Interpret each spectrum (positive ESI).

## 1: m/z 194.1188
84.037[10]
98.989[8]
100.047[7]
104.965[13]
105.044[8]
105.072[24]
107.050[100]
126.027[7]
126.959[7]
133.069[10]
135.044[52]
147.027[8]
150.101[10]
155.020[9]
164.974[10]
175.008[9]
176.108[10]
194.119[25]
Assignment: Composition C11H16NO2+; not identified further. RT = 127 s.
Peaks: m/z 105.072 C8H9+ | m/z 107.050 C7H7O+ | m/z 135.044 C8H7O2+ | m/z 176.108 C11H14NO+ | m/z 194.119 C11H16NO2+ (precursor)

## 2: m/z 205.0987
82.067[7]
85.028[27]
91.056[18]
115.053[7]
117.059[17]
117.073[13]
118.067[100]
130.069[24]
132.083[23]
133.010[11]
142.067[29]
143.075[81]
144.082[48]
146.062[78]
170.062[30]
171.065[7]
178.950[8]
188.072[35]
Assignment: Tentative: Tryptophan (C11H12N2O2, [M+H]+), NC(Cc1c[nH]c2ccccc12)C(=O)O, or a close isomer. Belongs to Organoheterocyclic compounds / Indoles and derivatives. RT = 62 s.
Peaks: m/z 91.056 C7H7+ | m/z 117.073 C9H9+ | m/z 118.067 C8H8N+ | m/z 132.083 C9H10N+ | m/z 142.067 C10H8N+ | m/z 144.082 C10H10N+ | m/z 146.062 C9H8NO+ | m/z 170.062 C11H8NO+ | m/z 188.072 C11H10NO2+

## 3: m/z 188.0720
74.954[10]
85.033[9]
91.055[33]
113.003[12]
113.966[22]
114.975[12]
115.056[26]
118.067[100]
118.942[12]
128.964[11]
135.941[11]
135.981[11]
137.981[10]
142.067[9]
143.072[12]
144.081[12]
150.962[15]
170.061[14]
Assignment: Composition C11H10NO2+; not identified further. Class: Indoles and derivatives. RT = 40 s.
Peaks: m/z 91.055 C7H7+ | m/z 115.056 C9H7+ | m/z 118.067 C8H8N+ | m/z 142.067 C10H8N+ | m/z 144.081 C10H10N+ | m/z 170.061 C11H8NO+

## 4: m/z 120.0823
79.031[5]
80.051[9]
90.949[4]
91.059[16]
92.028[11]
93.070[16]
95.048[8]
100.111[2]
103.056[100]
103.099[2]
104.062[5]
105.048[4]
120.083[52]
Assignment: Composition C8H10N+; not identified further. RT = 30 s.
Peaks: m/z 80.051 C5H6N+ | m/z 93.070 C7H9+ | m/z 103.056 C8H7+ | m/z 120.083 C8H10N+ (precursor)

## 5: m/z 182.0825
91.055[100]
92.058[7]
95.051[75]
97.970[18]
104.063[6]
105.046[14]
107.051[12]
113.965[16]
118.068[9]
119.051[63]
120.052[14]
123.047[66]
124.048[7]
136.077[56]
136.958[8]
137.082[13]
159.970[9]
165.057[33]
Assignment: [M+H]+ of C9H11NO3. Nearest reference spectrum Tyrosine, NC(Cc1ccc(O)cc1)C(=O)O; the fit is partial, so an isomer is as likely. (Organic acids and derivatives > Carboxylic acids and derivatives). RT = 28 s.
Peaks: m/z 91.055 C7H7+ | m/z 95.051 C6H7O+ | m/z 107.051 C7H7O+ | m/z 118.068 C8H8N+ | m/z 119.051 C8H7O+ | m/z 123.047 C7H7O2+ | m/z 136.077 C8H10NO+ | m/z 165.057 C9H9O3+

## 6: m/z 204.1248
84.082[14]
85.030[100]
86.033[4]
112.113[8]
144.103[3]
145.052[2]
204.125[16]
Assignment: Composition C9H18NO4+; not identified further. RT = 20 s.
Peaks: m/z 84.082 C5H10N+ | m/z 85.030 C4H5O2+ | m/z 112.113 C7H14N+ | m/z 204.125 C9H18NO4+ (precursor)

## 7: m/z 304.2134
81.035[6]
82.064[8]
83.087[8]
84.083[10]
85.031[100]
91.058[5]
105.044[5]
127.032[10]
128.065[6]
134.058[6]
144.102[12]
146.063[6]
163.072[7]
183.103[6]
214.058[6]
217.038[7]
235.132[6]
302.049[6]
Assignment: Fragments are those of a acylcarnitine. Mass fits CAR 8:0;O, C15H29NO5, as [M+H]+. RT = 146 s.
Peaks: m/z 81.035 C5H5O+ | m/z 82.064 C5H8N+ | m/z 83.087 C6H11+ | m/z 84.083 C5H10N+ | m/z 85.031 C4H5O2+ | m/z 144.102 C7H14NO2+

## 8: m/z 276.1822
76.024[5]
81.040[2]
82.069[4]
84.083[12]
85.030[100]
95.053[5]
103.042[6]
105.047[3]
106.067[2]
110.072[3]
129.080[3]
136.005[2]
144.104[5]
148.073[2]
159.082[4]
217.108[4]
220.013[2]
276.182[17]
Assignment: acylcarnitine; CAR 6:0;O; C13H25NO5; [M+H]+. RT = 130 s.
Peaks: m/z 84.083 C5H10N+ | m/z 85.030 C4H5O2+ | m/z 144.104 C7H14NO2+ | m/z 276.182 C13H26NO5+ (precursor)

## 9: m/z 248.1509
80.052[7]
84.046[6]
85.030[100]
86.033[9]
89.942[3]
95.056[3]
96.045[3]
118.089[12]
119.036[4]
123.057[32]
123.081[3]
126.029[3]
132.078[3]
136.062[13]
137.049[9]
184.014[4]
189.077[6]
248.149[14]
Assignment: Level 3: CAR 4:0;O | C11H21NO5 | [M+H]+. The places of the oxygens and of any double bond are not determined. RT = 24 s.
Peaks: m/z 80.052 C5H6N+ | m/z 84.046 C4H6NO+ | m/z 85.030 C4H5O2+ | m/z 118.089 C5H12NO2+ | m/z 119.036 C4H7O4+ | m/z 136.062 C4H10NO4+ | m/z 189.077 C8H13O5+ | m/z 248.149 C11H22NO5+ (precursor)

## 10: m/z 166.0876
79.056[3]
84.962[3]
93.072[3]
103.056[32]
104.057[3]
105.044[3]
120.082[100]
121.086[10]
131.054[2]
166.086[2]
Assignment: Putatively Phenylalanine (C9H11NO2, [M+H]+): NC(Cc1ccccc1)C(=O)O. RT = 56 s.
Peaks: m/z 79.056 C6H7+ (piece *c1ccccc1) | m/z 93.072 C7H9+ (piece *Cc1ccccc1) | m/z 103.056 C8H7+ | m/z 120.082 C8H10N+ phenylalanine immonium | m/z 166.086 C9H12NO2+ (precursor)

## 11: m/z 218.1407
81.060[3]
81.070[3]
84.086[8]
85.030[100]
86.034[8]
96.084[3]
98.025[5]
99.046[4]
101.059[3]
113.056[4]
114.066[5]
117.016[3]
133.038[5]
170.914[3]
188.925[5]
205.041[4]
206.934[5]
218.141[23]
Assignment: Composition C10H20NO4+; not identified further. RT = 32 s.
Peaks: m/z 85.030 C4H5O2+ | m/z 98.025 C4H4NO2+ | m/z 99.046 C5H7O2+ | m/z 218.141 C10H20NO4+ (precursor)

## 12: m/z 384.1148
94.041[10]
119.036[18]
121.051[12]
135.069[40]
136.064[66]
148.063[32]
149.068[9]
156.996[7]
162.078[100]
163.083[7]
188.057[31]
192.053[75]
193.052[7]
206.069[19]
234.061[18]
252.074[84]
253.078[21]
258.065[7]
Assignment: Tentative: S-N6-succinyladenosine (C14H17N5O8, [M+H]+), O=C(O)CC(Nc1ncnc2c1ncn2C1OC(CO)C(O)C1O)C(=O)O, or a close isomer. RT = 119 s.
Peaks: m/z 135.069 C6H7N4+ | m/z 136.064 C5H6N5+ | m/z 234.061 C8H12NO7+

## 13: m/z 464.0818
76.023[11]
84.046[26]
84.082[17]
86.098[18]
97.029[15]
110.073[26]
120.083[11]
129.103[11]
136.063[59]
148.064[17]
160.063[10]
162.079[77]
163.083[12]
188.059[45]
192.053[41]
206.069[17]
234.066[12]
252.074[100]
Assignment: Tentative: 2-[[9-[(2S,3S,4R,5R)-3,4-dihydroxy-5-(phosphonooxymethyl)oxolan-2-yl]purin-6-yl]amino]butanedioic acid (C14H18N5O11P, [M+H]+), O=C(O)CC(Nc1ncnc2c1ncn2C1OC(COP(=O)(O)O)C(O)C1O)C(=O)O, or a close isomer. (Nucleosides, nucleotides, and analogues / Purine nucleotides). RT = 132 s.
Peaks: m/z 84.046 C4H6NO+ | m/z 84.082 C5H10N+ | m/z 86.098 C5H12N+ | m/z 97.029 C5H5O2+ | m/z 129.103 C6H13N2O+

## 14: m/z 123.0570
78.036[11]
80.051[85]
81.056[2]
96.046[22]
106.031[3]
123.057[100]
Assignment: [M+H]+ of C6H6N2O: Nicotinamide, NC(=O)c1cccnc1. Class: Pyridines and derivatives. RT = 23 s.
Peaks: m/z 78.036 C5H4N+ | m/z 80.051 C5H6N+ | m/z 96.046 C5H6NO+ | m/z 123.057 C6H7N2O+ (precursor)
Candidates for C6H6N2O [M+H]+, with the chance of each: Nicotinamide, NC(=O)c1cccnc1: 0.91 | not listed: 0.09

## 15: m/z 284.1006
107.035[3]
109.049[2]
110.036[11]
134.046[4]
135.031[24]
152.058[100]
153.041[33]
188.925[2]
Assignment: Likely formula C10H13N5O5 ([M+H]+, ion C10H14N5O5+). Class: Purine nucleosides. RT = 35 s.
Peaks: m/z 110.036 C4H4N3O+ | m/z 152.058 C5H6N5O+ | m/z 153.041 C5H5N4O2+
Candidates for C10H13N5O5 [M+H]+, with the chance of each: Guanosine, Nc1nc2c(ncn2C2OC(CO)C(O)C2O)c(=O)[nH]1: 0.43 | not listed: 0.57

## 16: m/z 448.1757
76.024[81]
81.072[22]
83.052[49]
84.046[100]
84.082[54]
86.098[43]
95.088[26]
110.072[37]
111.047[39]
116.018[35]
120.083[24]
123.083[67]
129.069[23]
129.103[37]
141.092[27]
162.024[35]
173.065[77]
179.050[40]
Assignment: Composition C18H30N3O8S+; not identified further. Class: Carboxylic acids and derivatives. RT = 135 s.
Peaks: m/z 76.024 C2H6NS+ | m/z 81.072 C6H9+ | m/z 83.052 C5H7O+ | m/z 84.046 C4H6NO+ | m/z 84.082 C5H10N+ | m/z 86.098 C5H12N+ | m/z 95.088 C7H11+ | m/z 110.072 C5H8N3+ | m/z 111.047 C6H7O2+ | m/z 116.018 C4H6NOS+ | m/z 120.083 C8H10N+ | m/z 123.083 C8H11O+ | m/z 129.069 C10H9+ | m/z 129.103 C6H13N2O+ | m/z 141.092 C8H13O2+ | m/z 162.024 C5H8NO3S+ | m/z 173.065 C8H13O2S+

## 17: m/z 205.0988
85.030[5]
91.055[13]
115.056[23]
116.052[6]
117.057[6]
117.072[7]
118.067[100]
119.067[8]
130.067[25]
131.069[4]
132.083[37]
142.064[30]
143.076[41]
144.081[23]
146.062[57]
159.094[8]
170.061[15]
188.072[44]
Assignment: Level 2: Tryptophan | C11H12N2O2 | [M+H]+ | NC(Cc1c[nH]c2ccccc12)C(=O)O. RT = 95 s.
Peaks: m/z 91.055 C7H7+ | m/z 115.056 C9H7+ | m/z 117.072 C9H9+ | m/z 118.067 C8H8N+ (piece *c1c[nH]c2ccccc12) | m/z 130.067 C9H8N+ indolylmethyl (quinolinium) | m/z 132.083 C9H10N+ (piece *Cc1c[nH]c2ccccc12) | m/z 144.081 C10H10N+ | m/z 146.062 C9H8NO+ | m/z 159.094 C10H11N2+ tryptophan immonium | m/z 170.061 C11H8NO+ | m/z 188.072 C11H10NO2+

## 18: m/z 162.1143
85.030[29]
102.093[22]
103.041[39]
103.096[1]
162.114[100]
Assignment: Composition C7H16NO3+; not identified further. Class: Organonitrogen compounds. RT = 17 s.
Peaks: m/z 85.030 C4H5O2+ | m/z 102.093 C5H12NO+ | m/z 103.041 C4H7O3+ | m/z 162.114 C7H16NO3+ (precursor)

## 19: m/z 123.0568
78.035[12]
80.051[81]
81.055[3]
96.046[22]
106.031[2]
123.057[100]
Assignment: [M+H]+ of C6H6N2O: Nicotinamide, NC(=O)c1cccnc1. Class: Pyridines and derivatives. RT = 55 s.
Peaks: m/z 78.035 C5H4N+ | m/z 80.051 C5H6N+ | m/z 96.046 C5H6NO+ | m/z 123.057 C6H7N2O+ (precursor)
Candidates for C6H6N2O [M+H]+, with the chance of each: Nicotinamide, NC(=O)c1cccnc1: 0.91 | not listed: 0.09

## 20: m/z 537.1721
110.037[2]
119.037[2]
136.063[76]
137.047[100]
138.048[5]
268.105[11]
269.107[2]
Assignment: Composition C20H25N8O10+; not identified further. Class: Purine nucleosides. RT = 31 s.
Candidates for C10H12N4O5 [2M+H]+, with the chance of each: Inosine, O=c1nc[nH]c2c1ncn2C1OC(CO)C(O)C1O: 0.30 | not listed: 0.70

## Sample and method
Source: Mus musculus
Mass spectrometer: maXis
Run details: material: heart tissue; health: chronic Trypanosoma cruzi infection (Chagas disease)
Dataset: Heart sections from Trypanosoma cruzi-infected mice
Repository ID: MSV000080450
